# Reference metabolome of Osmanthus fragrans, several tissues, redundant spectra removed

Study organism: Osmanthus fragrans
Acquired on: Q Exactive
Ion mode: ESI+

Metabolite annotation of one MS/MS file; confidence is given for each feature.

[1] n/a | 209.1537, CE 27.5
209.1538|0.55 [C13H21O2+ precursor]
191.1434|0.10 [C13H19O+ (loss of H2O)]
173.1325|0.12 [C13H17+ (loss of 2 H2O)]
167.1433|0.98 [C11H19O+ (loss of C2H2O)]
153.0911|0.11 [C9H13O2+ (loss of C4H8)]
151.1119|0.60 [C10H15O+ (loss of C3H6O)]
149.1328|0.12 [C11H17+ (loss of C2H4O2)]
133.1015|0.27 [C10H13+ (loss of C3H8O2)]
125.0964|0.15 [C8H13O+ (loss of C5H8O)]
123.1172|0.14 [C9H15+ (loss of C4H6O2)]
121.1016|0.14 [C9H13+ (loss of C4H8O2)]
111.0809|0.15 [C7H11O+ (loss of C6H10O)]
109.1017|0.36 [C8H13+ (loss of C5H8O2)]
109.0653|0.31 [C7H9O+ (loss of C6H12O)]
107.0861|0.30 [C8H11+ (loss of C5H10O2)]
105.0704|0.09 [C8H9+ (loss of C5H12O2)]
97.1018|0.11 [C7H13+ (loss of C6H8O2)]
97.0653|0.11 [C6H9O+ (loss of C7H12O)]
95.0861|0.10 [C7H11+ (loss of C6H10O2)]
95.0498|0.29 [C6H7O+ (loss of C7H14O)]
93.0704|0.16 [C7H9+ (loss of C6H12O2)]
91.0548|0.09 [C7H7+ (loss of C6H14O2)]
83.0862|0.59 [C6H11+ (loss of C7H10O2)]
83.0499|0.98 [C5H7O+ (loss of C8H14O)]
81.0706|0.25 [C6H9+ (loss of C7H12O2)]
69.0343|0.09 [C4H5O+ (loss of C9H16O)]
67.0551|0.12 [C5H7+ (loss of C8H14O2)]
55.0552|1.00 [C4H7+ (loss of C9H14O2)]
Result: The ion is C13H21O2+.

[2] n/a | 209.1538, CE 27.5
209.1535|0.47 [C13H21O2+ precursor]
177.0549|0.49
167.1432|1.00 [C11H19O+ (loss of C2H2O)]
151.1119|0.71 [C10H15O+ (loss of C3H6O)]
149.1328|0.14 [C11H17+ (loss of C2H4O2)]
149.0600|0.35
133.1013|0.12 [C10H13+ (loss of C3H8O2)]
131.0493|0.15
125.0965|0.17 [C8H13O+ (loss of C5H8O)]
123.1173|0.14 [C9H15+ (loss of C4H6O2)]
121.1015|0.26 [C9H13+ (loss of C4H8O2)]
121.0650|0.27 [C8H9O+ (loss of C5H12O)]
111.0809|0.19 [C7H11O+ (loss of C6H10O)]
109.1016|0.34 [C8H13+ (loss of C5H8O2)]
109.0650|0.11 [C7H9O+ (loss of C6H12O)]
107.0860|0.33 [C8H11+ (loss of C5H10O2)]
106.0419|0.12 [C7H6O+•]
103.0547|0.12 [C8H7+ (loss of C5H14O2)]
97.1016|0.11 [C7H13+ (loss of C6H8O2)]
95.0498|0.24 [C6H7O+ (loss of C7H14O)]
93.0704|0.23 [C7H9+ (loss of C6H12O2)]
91.0548|0.20 [C7H7+ (loss of C6H14O2)]
83.0862|0.68 [C6H11+ (loss of C7H10O2)]
83.0498|0.81 [C5H7O+ (loss of C8H14O)]
81.0706|0.13 [C6H9+ (loss of C7H12O2)]
67.0551|0.14 [C5H7+ (loss of C8H14O2)]
55.0551|1.00 [C4H7+ (loss of C9H14O2)]
55.0188|0.12 [C3H3O+ (loss of C10H18O)]
Result: The ion is C13H21O2+.

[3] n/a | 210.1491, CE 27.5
210.1488|0.19 [C12H20NO2+ precursor]
178.0866|0.10
151.1119|0.10 [C10H15O+ (loss of C2H5NO)]
150.0999|0.02
146.0602|0.04
142.0865|0.05 [C7H12NO2+ (loss of C5H8)]
109.0652|0.06 [C7H9O+ (loss of C5H11NO)]
100.0763|0.09 [C5H10NO+ (loss of C7H10O)]
97.0654|0.03
95.0495|0.03
83.0499|1.00 [C5H7O+ (loss of C7H13NO)]
69.0708|0.03
67.0550|0.02
58.0661|0.26 [C3H8N+ (loss of C9H12O2)]
55.0551|0.05 [C4H7+ (loss of C8H13NO2)]
Result: The ion is C12H20NO2+.
